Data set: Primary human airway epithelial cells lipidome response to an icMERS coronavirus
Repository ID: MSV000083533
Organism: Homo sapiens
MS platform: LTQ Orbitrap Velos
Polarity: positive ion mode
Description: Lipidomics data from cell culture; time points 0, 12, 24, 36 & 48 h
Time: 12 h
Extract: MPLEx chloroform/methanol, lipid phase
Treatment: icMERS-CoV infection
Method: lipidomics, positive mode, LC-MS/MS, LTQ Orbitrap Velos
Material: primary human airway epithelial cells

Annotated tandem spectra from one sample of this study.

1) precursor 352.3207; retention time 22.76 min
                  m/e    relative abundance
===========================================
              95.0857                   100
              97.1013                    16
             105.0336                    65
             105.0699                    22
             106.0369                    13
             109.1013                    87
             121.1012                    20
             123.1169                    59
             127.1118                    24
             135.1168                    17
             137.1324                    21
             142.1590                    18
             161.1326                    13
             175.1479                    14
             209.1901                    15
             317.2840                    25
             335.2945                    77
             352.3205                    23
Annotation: Ion formula C22H42NO2+; adduct and structure open. (p = 0.99).
Peak assignments: 352.3205 precursor | 335.2945 C22H39O2+ | 317.2840 C22H37O+ | 209.1901 C14H25O+ | 175.1479 C13H19+ | 161.1326 C12H17+ | 142.1590 C9H20N+ | 137.1324 C10H17+ | 135.1168 C10H15+ | 127.1118 C8H15O+ | 123.1169 C9H15+ | 121.1012 C9H13+ | 109.1013 C8H13+ | 105.0699 C8H9+ | 105.0336 C7H5O+ | 97.1013 C7H13+ | 95.0857 C7H11+

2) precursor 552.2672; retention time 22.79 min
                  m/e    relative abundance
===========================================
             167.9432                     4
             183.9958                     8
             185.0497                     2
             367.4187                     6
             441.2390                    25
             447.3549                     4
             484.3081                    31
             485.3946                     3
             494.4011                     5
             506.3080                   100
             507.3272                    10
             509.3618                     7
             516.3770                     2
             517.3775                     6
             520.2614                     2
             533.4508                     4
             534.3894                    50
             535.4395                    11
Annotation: No annotation.

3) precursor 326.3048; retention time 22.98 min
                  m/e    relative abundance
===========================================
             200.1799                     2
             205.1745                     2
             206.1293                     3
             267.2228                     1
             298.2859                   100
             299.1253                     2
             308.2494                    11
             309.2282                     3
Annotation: Ion formula C20H40NO2+; adduct and structure open. (p = 1.00)

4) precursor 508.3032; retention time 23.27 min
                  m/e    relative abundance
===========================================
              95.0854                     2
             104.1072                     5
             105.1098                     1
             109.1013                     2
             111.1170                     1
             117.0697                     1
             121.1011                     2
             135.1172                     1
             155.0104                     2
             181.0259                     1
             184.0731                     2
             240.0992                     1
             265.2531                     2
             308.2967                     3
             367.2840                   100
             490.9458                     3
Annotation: Ion formula C24H47NO8P+; adduct and structure open. Likely class: Glycerophospholipids. (p = 1.00).
Peak assignments: 367.2840 C22H39O4+ | 104.1072 C5H14NO+

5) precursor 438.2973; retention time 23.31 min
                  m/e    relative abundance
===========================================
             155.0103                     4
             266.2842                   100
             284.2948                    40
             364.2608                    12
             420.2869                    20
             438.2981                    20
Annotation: [M+H]+ of LPE O-16:1, C21H44NO6P; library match, given at the level the spectrum supports. Class: ether lysophosphatidylethanolamine.
Peak assignments: 438.2981 precursor | 420.2869 C21H43NO5P+ | 364.2608 C18H39NO4P+ | 284.2948 C18H38NO+ | 266.2842 C18H36N+ | 155.0103 C3H8O5P+
